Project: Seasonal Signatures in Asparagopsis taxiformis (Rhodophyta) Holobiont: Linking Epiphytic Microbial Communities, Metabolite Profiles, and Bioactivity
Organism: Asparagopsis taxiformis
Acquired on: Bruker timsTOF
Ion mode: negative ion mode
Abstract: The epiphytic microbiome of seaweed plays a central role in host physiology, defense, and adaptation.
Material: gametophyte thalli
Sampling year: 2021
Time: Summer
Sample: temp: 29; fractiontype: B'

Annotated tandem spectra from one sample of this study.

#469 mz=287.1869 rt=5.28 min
181.159 29 C12H21O-
182.822 14
225.150 100 C13H21O3-
243.162 17
ID: Ion C15H27O5-, likely [M-H]- of C15H28O5; structure open.
Possible structures for C15H28O5 [M-H]- (probability): 13-(2-hydroxyethoxy)-13-oxotridecanoic acid, O=C(O)CCCCCCCCCCCC(=O)OCCO (in silico) 23%; not listed 77%

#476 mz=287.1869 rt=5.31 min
180.828 10
181.161 23
182.828 10
225.150 100 C13H21O3-
226.150 8
243.160 30 C13H23O4-
ID: Ion C15H27O5-, likely [M-H]- of C15H28O5; structure open.
Possible structures for C15H28O5 [M-H]- (probability): 13-(2-hydroxyethoxy)-13-oxotridecanoic acid, O=C(O)CCCCCCCCCCCC(=O)OCCO (in silico) 23%; not listed 77%

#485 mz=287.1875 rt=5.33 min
181.162 10
182.161 7
225.150 100 C13H21O3-
226.153 11
243.159 37 C13H23O4-
ID: Ion C15H27O5-, likely [M-H]- of C15H28O5; structure open.
Possible structures for C15H28O5 [M-H]- (probability): 13-(2-hydroxyethoxy)-13-oxotridecanoic acid, O=C(O)CCCCCCCCCCCC(=O)OCCO (in silico) 23%; not listed 77%

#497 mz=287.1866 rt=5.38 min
181.159 25 C12H21O-
225.149 100 C13H21O3-
226.153 18
227.162 4
243.161 31 C13H23O4-
244.161 4
287.184 4 precursor
ID: Ion C15H27O5-, likely [M-H]- of C15H28O5; structure open.
Possible structures for C15H28O5 [M-H]- (probability): 13-(2-hydroxyethoxy)-13-oxotridecanoic acid, O=C(O)CCCCCCCCCCCC(=O)OCCO (in silico) 23%; not listed 77%

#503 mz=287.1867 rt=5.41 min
181.160 22 C12H21O-
182.166 2
225.150 100 C13H21O3-
226.153 15
240.073 3
243.160 28 C13H23O4-
244.165 3
245.167 3
ID: Ion C15H27O5-, likely [M-H]- of C15H28O5; structure open.
Possible structures for C15H28O5 [M-H]- (probability): 13-(2-hydroxyethoxy)-13-oxotridecanoic acid, O=C(O)CCCCCCCCCCCC(=O)OCCO (in silico) 23%; not listed 77%

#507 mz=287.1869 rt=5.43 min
181.159 22 C12H21O-
182.824 2
225.150 100 C13H21O3-
226.154 12
243.161 36 C13H23O4-
244.163 2
ID: Ion C15H27O5-, likely [M-H]- of C15H28O5; structure open.
Possible structures for C15H28O5 [M-H]- (probability): 13-(2-hydroxyethoxy)-13-oxotridecanoic acid, O=C(O)CCCCCCCCCCCC(=O)OCCO (in silico) 23%; not listed 77%

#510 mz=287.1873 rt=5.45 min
180.831 2
181.160 23 C12H21O-
182.165 3
225.128 2
225.150 100 C13H21O3-
226.154 18
243.161 32 C13H23O4-
244.163 4
ID: Ion C15H27O5-, likely [M-H]- of C15H28O5; structure open.
Possible structures for C15H28O5 [M-H]- (probability): 13-(2-hydroxyethoxy)-13-oxotridecanoic acid, O=C(O)CCCCCCCCCCCC(=O)OCCO (in silico) 23%; not listed 77%

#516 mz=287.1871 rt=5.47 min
181.160 11 C12H21O-
182.163 7
182.825 3
225.150 100 C13H21O3-
226.153 18
243.161 23 C13H23O4-
244.158 6
ID: Ion C15H27O5-, likely [M-H]- of C15H28O5; structure open.
Possible structures for C15H28O5 [M-H]- (probability): 13-(2-hydroxyethoxy)-13-oxotridecanoic acid, O=C(O)CCCCCCCCCCCC(=O)OCCO (in silico) 23%; not listed 77%

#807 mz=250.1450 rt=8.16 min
162.961 2
188.940 2
235.122 4 C13H17NO3-•
250.145 100 precursor
ID: Composition C14H20NO3-; not identified further.
Possible structures for C14H21NO3 [M-H]- (probability): CCCCC(=O)NCCc1ccc(O)c(OC)c1 (in silico) 12%; 4-hydroxy-3-methoxy-N,N-di(propan-2-yl)benzamide, COc1cc(C(=O)N(C(C)C)C(C)C)ccc1O 4%; not listed 84%

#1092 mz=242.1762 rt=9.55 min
112.986 83
181.160 53 C12H21O-
225.150 100 C13H21O3-
226.152 48
242.176 58 precursor
ID: Ion C13H24NO3-, likely [M-H]- of C13H25NO3; structure open. Likely class: Fatty Acyls.
Possible structures for C13H25NO3 [M-H]- (probability): 13-amino-13-oxotridecanoic acid, NC(=O)CCCCCCCCCCCC(=O)O (in silico) 18%; not listed 82%

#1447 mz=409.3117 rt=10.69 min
335.245 1
365.285 6 C26H37O-
390.258 3
391.252 1
393.276 1
409.311 100 precursor
ID: Composition C28H41O2-; not identified further.

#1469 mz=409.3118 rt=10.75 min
353.249 1 C24H33O2-
365.268 1
365.285 5 C26H37O-
371.975 1
389.254 1
390.256 1
409.312 100 precursor
ID: Composition C28H41O2-; not identified further.

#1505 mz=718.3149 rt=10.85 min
195.112 11 C8H14F3N2-
242.180 12 C8H22F2N5O-
282.271 14
312.290 100
313.294 12
670.608 14
716.599 15
ID: Ion C38H43F3N7O2S-; neutral C38H44F3N7O2S, RDBE 19; structure open.

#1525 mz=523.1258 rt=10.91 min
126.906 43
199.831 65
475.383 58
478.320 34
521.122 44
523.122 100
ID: Unassigned.

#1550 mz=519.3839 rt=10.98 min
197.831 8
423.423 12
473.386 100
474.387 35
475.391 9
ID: Unknown.

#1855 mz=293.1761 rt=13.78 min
188.938 8
192.117 4
218.095 3
220.147 50 C14H20O2-•
221.155 100 C14H21O2-
222.157 9
236.105 54 C13H16O4-•
237.111 8
ID: Composition C17H25O4-; not identified further.

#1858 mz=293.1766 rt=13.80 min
177.091 8
188.940 33
220.147 42 C14H20O2-•
221.155 100 C14H21O2-
222.159 24
236.105 45 C13H16O4-•
237.108 20
ID: Ion C17H25O4-, likely [M-H]- of C17H26O4; structure open.
Possible structures for C17H26O4 [M-H]- (probability): CC(C)(C)C1=CC(O)(CCC(=O)O)C=C(C(C)(C)C)C1=O 33%; 2-(3,5-ditert-butyl-4-hydroxyphenoxy)propanoic acid, CC(Oc1cc(C(C)(C)C)c(O)c(C(C)(C)C)c1)C(=O)O 10%; not listed 57%
